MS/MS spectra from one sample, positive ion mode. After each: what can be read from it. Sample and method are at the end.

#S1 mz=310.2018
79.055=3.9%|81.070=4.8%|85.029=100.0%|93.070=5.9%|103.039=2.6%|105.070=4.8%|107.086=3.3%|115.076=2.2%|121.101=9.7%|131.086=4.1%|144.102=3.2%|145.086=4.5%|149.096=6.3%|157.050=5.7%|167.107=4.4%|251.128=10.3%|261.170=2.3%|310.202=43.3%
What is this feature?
acylcarnitine; CAR 10:3; C17H27NO4; [M+H]+. RT = 6.3 min.
Peak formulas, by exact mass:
  81.070 C6H9+
  85.029 C4H5O2+
  93.070 C7H9+
  105.070 C8H9+
  121.101 C9H13+
  131.086 C10H11+
  145.086 C7H13O3+
  149.096 C10H13O+
  157.050 C7H9O4+
  167.107 C10H15O2+
  251.128 C14H19O4+ loss of C3H9N
  310.202 C17H28NO4+ precursor

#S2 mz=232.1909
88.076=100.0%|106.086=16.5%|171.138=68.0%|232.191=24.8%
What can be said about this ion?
Ion formula C12H26NO3+; adduct and structure open. Likely class: Fatty Acyls. Estimated probability 1.00. RT = 6.3 min.
Peak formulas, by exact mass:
  88.076 C4H10NO+
  106.086 C4H12NO2+
  171.138 C10H19O2+ loss of C2H7NO
  232.191 C12H26NO3+ precursor

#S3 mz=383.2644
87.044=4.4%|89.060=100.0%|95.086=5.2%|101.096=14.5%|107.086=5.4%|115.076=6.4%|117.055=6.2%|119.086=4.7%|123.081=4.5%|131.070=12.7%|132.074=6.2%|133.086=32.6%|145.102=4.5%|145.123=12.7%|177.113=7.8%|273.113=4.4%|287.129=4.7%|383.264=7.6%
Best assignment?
C18H39O8+; most likely C18H38O8 as [M+H]+. No structure assigned. Likely class: Organooxygen compounds. Estimated probability 0.95. RT = 6.2 min.
Structure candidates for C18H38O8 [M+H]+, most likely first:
  CCCCOCCOCCOCCOCCOCCOCCOCCO 0.17
  not listed 0.83
Peak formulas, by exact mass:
  87.044 C4H7O2+
  89.060 C4H9O2+
  95.086 C7H11+
  101.096 C6H13O+
  107.086 C8H11+
  115.076 C6H11O2+
  117.055 C5H9O3+
  119.086 C9H11+
  123.081 C8H11O+
  131.070 C6H11O3+
  145.102 C11H13+
  145.123 C8H17O2+
  177.113 C8H17O4+
  383.264 C18H39O8+ precursor

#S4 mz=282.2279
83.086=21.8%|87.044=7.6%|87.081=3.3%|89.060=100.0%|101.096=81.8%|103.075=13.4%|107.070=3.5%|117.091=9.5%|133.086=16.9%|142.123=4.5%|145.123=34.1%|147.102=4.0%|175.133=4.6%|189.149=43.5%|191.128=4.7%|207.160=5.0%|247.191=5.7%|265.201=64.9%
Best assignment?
C13H32NO5+; most likely C13H28O5 as [M+NH4]+. No structure assigned. Likely class: Organooxygen compounds. Estimated probability 0.99. RT = 6.2 min.
Structure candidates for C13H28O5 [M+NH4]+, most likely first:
  1-[2-[2-(2-butoxyethoxy)ethoxy]ethoxy]propan-2-ol, CCCCOCCOCCOCCOCC(C)O 0.18
  3-[2-[2-(2-butoxyethoxy)ethoxy]ethoxy]propan-1-ol, CCCCOCCOCCOCCOCCCO (in silico) 0.05
  not listed 0.77
Peak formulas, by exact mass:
  83.086 C6H11+
  87.044 C4H7O2+
  89.060 C4H9O2+
  101.096 C6H13O+
  103.075 C5H11O2+
  117.091 C6H13O2+
  145.123 C8H17O2+
  147.102 C7H15O3+
  189.149 C10H21O3+ loss of C3H11NO2
  207.160 C10H23O4+ loss of C3H9NO
  247.191 C13H27O4+ loss of H2O + NH3
  265.201 C13H29O5+ loss of NH3

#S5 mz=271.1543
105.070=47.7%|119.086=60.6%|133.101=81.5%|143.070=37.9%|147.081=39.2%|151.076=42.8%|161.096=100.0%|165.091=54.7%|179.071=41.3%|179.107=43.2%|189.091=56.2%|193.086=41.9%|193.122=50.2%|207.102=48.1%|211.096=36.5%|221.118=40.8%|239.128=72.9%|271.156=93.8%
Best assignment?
C14H23O5+; most likely C14H22O5 as [M+H]+. No structure assigned. Estimated probability 0.94. RT = 6.3 min.
Peak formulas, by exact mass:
  105.070 C8H9+
  119.086 C9H11+
  143.070 C7H11O3+
  147.081 C10H11O+
  151.076 C9H11O2+
  161.096 C11H13O+
  165.091 C10H13O2+
  179.107 C11H15O2+ loss of C3H8O3
  189.091 C12H13O2+ loss of C2H10O3
  193.086 C11H13O3+ loss of C3H10O2
  193.122 C12H17O2+ loss of C2H6O3
  207.102 C12H15O3+ loss of C2H8O2
  211.096 C11H15O4+ loss of C3H8O
  221.118 C13H17O3+ loss of CH6O2
  239.128 C13H19O4+ loss of CH4O
  271.156 C14H23O5+ precursor

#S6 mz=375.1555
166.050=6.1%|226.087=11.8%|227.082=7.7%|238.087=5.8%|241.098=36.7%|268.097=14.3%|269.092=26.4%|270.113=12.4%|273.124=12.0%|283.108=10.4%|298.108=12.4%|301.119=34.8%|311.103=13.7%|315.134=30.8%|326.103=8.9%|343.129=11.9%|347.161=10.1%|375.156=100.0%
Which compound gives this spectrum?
C19H23N2O6+; most likely C19H22N2O6 as [M+H]+. No structure assigned. Estimated probability 0.92. RT = 6.2 min.
Peak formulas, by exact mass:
  166.050 C8H8NO3+
  226.087 C14H12NO2+
  227.082 C13H11N2O2+
  238.087 C15H12NO2+
  241.098 C14H13N2O2+
  268.097 C16H14NO3+
  269.092 C15H13N2O3+
  270.113 C16H16NO3+
  273.124 C15H17N2O3+
  283.108 C16H15N2O3+ loss of C3H8O3
  298.108 C17H16NO4+ loss of C2H7NO2
  301.119 C16H17N2O4+ loss of C3H6O2
  311.103 C17H15N2O4+ loss of C2H8O2
  315.134 C17H19N2O4+ loss of C2H4O2
  326.103 C18H16NO5+ loss of CH7NO
  343.129 C18H19N2O5+ loss of CH4O
  347.161 C18H23N2O5+ loss of CO
  375.156 C19H23N2O6+ precursor

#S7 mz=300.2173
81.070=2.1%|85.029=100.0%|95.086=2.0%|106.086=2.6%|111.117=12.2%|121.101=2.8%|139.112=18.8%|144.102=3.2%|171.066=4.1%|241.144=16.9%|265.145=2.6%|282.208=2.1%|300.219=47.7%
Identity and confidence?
[M+H]+ of CAR 9:1, C16H29NO4 (rule-based lipid annotation). The chain is known only by its carbons and double bonds. RT = 6.3 min.
Peak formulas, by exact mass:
  85.029 C4H5O2+
  111.117 C8H15+
  139.112 C9H15O+
  171.066 C8H11O4+
  241.144 C13H21O4+ loss of C3H9N
  300.219 C16H30NO4+ precursor

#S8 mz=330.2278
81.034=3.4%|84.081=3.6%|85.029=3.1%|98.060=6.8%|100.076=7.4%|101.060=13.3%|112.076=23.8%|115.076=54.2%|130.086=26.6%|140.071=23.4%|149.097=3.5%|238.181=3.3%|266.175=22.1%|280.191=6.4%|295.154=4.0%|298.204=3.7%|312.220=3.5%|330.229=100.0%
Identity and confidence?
Ion formula C17H32NO5+; adduct and structure open. Estimated probability 0.99. RT = 6.3 min.
Peak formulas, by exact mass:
  81.034 C5H5O+
  84.081 C5H10N+
  85.029 C4H5O2+
  98.060 C5H8NO+
  100.076 C5H10NO+
  101.060 C5H9O2+
  112.076 C6H10NO+
  115.076 C6H11O2+
  130.086 C6H12NO2+
  140.071 C7H10NO2+
  149.097 C10H13O+
  238.181 C14H24NO2+ loss of C3H8O3
  266.175 C15H24NO3+ loss of C2H8O2
  280.191 C16H26NO3+ loss of CH6O2
  330.229 C17H32NO5+ precursor

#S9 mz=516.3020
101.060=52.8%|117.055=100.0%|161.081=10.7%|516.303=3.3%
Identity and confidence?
C22H46NO12+; most likely C22H42O12 as [M+NH4]+. No structure assigned. Estimated probability 0.98. RT = 6.2 min.
Structure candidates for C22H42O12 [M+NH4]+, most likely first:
  CCOC(=O)CCOCCOCCOCCOCCOCCOCCOCCOCC(=O)OC 0.06
  COC(=O)COCCOCCOCCOCCOCCOCCOCCOCCOCC(C)=O (in silico) 0.05
  COC(=O)CCCOCCOCCOCCOCCOCCOCCOCCOCC(=O)OC (in silico) 0.03
  not listed 0.86
Peak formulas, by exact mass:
  101.060 C5H9O2+
  117.055 C5H9O3+
  161.081 C7H13O4+
  516.303 C22H46NO12+ precursor

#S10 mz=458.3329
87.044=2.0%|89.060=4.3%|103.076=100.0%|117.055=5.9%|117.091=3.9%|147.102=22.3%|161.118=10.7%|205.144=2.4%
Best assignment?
C21H48NO9+; most likely C21H44O9 as [M+NH4]+. No structure assigned. Estimated probability 0.99. RT = 6.2 min.
Peak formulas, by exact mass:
  89.060 C4H9O2+
  103.076 C5H11O2+
  117.055 C5H9O3+
  147.102 C7H15O3+
  161.118 C8H17O3+

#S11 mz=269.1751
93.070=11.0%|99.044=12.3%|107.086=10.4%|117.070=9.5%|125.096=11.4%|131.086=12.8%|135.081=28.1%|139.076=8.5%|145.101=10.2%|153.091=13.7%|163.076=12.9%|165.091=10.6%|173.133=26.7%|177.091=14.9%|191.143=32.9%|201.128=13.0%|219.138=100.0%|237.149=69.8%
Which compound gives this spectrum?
C15H25O4+; most likely C15H24O4 as [M+H]+. No structure assigned. Estimated probability 0.82. RT = 6.3 min.
Peak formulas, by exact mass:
  93.070 C7H9+
  99.044 C5H7O2+
  107.086 C8H11+
  117.070 C9H9+
  125.096 C8H13O+
  131.086 C10H11+
  135.081 C9H11O+
  139.076 C8H11O2+
  145.101 C11H13+
  153.091 C9H13O2+
  165.091 C10H13O2+
  173.133 C13H17+ loss of C2H8O4
  191.143 C13H19O+ loss of C2H6O3
  201.128 C14H17O+ loss of CH8O3
  219.138 C14H19O2+ loss of CH6O2
  237.149 C14H21O3+ loss of CH4O

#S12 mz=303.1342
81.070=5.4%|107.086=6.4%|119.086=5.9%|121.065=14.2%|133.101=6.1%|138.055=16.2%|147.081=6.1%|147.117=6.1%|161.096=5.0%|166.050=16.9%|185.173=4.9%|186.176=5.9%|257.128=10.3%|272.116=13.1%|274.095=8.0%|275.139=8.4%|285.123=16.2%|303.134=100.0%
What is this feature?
Ion formula C16H19N2O4+; adduct and structure open. Estimated probability 0.97. RT = 6.3 min.
Peak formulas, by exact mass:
  81.070 C6H9+
  107.086 C8H11+
  119.086 C9H11+
  121.065 C8H9O+
  138.055 C7H8NO2+
  147.081 C10H11O+
  147.117 C11H15+
  161.096 C11H13O+
  166.050 C8H8NO3+
  257.128 C15H17N2O2+ loss of CH2O2
  272.116 C15H16N2O3+•
  274.095 C14H14N2O4+•
  275.139 C15H19N2O3+ loss of CO
  303.134 C16H19N2O4+ precursor

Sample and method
Source given for the study: environmental samples
Mass spectrometer: Q Exactive
Material: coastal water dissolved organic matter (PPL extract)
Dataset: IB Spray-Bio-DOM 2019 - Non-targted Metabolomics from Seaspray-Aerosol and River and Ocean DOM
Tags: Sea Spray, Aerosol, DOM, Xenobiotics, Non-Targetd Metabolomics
